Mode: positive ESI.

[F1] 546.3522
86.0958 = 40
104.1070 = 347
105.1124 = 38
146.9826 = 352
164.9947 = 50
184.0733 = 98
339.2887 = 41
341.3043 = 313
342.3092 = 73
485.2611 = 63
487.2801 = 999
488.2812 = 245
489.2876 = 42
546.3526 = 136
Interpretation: Level 3: C26H54NO7P | [M+Na]+ | LPC 18:0 or isomer. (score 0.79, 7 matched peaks). RT = 4.2 min.
Annotated peaks: 104.1070 C5H14NO+; 146.9826 C2H5NaO4P+; 341.3043 C21H41O3+; 487.2801 C23H45NaO7P+ (loss of C3H9N); 546.3526 C26H54NNaO7P+ (precursor)

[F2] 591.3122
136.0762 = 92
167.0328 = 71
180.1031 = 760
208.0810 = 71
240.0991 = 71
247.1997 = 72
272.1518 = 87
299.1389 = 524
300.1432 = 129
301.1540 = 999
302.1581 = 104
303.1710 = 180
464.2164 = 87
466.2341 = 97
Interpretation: No annotation. RT = 4.3 min

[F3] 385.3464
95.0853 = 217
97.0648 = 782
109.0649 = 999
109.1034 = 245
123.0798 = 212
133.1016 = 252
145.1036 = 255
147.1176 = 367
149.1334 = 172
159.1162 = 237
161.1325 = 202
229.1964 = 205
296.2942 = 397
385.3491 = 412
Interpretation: The ion is C27H45O+. Likely class: Steroids and steroid derivatives. (p = 1.00). RT = 4.5 min.
Annotated peaks: 95.0853 C7H11+; 97.0648 C6H9O+; 109.0649 C7H9O+; 123.0798 C8H11O+; 133.1016 C10H13+; 147.1176 C11H15+; 149.1334 C11H17+; 159.1162 C12H15+; 161.1325 C12H17+; 229.1964 C17H25+; 385.3491 C27H45O+ (precursor)

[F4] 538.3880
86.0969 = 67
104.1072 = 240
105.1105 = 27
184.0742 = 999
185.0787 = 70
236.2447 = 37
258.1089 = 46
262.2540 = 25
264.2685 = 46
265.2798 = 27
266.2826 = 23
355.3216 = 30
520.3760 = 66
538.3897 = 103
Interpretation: LPC 19:0, C27H56NO7P, [M+H]+; lysophosphatidylcholine by its class-specific fragments. Branching and the place of the chain on the backbone are not determined. RT = 4.5 min.
Annotated peaks: 86.0969 C5H12N+; 104.1072 C5H14NO+; 184.0742 C5H15NO4P+; 264.2685 C18H34N+; 520.3760 C27H55NO6P+ (loss of H2O); 538.3897 C27H57NO7P+ (precursor)

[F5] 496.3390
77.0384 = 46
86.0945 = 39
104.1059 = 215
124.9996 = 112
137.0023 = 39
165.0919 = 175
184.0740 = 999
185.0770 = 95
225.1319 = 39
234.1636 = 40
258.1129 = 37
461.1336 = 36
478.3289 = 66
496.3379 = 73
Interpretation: LPC 16:0, C24H50NO7P, [M+H]+; lysophosphatidylcholine by its class-specific fragments. RT = 4.7 min.
Annotated peaks: 77.0384 C6H5+; 124.9996 C2H6O4P+; 165.0919 C10H13O2+; 184.0740 C5H15NO4P+; 478.3289 C24H49NO6P+ (loss of H2O); 496.3379 C24H51NO7P+ (precursor)

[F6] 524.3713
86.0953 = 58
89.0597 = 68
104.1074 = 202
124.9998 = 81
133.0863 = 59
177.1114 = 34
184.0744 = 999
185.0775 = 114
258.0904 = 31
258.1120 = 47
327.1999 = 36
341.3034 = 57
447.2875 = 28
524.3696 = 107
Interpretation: lysophosphatidylcholine; LPC 18:0; C26H54NO7P; [M+H]+. RT = 4.9 min.
Annotated peaks: 104.1074 C5H14NO+; 124.9998 C2H6O4P+; 184.0744 C5H15NO4P+; 524.3696 C26H55NO7P+ (precursor)

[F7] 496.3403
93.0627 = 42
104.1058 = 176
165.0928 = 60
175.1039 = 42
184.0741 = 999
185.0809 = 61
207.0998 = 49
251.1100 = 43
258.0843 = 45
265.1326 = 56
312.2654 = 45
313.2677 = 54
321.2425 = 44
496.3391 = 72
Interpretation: Fragments are those of a lysophosphatidylcholine. Mass fits LPC 16:0, C24H50NO7P, as [M+H]+. Branching and the place of the chain on the backbone are not determined. RT = 5.2 min.
Annotated peaks: 184.0741 C5H15NO4P+; 185.0809 C9H13O4+; 496.3391 C24H51NO7P+ (precursor)

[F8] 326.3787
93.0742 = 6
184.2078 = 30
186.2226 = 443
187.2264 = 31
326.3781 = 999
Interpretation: [M]+ of C22H48N: Didecyl-dimethylammonium, CCCCCCCCCC[N+](C)(C)CCCCCCCCCC, or an isomer much like it. Likely class: Organonitrogen compounds. (p = 0.95). RT = 5.3 min.
Annotated peaks: 186.2226 C12H28N+; 326.3781 C22H48N+ (precursor)
Ranked candidates for C22H48N [M]+: Didecyl-dimethylammonium, CCCCCCCCCC[N+](C)(C)CCCCCCCCCC (0.48); not listed (0.52)

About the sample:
Sample origin: Mus musculus
Acquired on: impact
This injection: material: feces; genotype: ApoE knockout
Project: ApoE-Knockout Mice Hypoxia Antibiotics
Keywords: Fecal, Mouse, Hypoxia
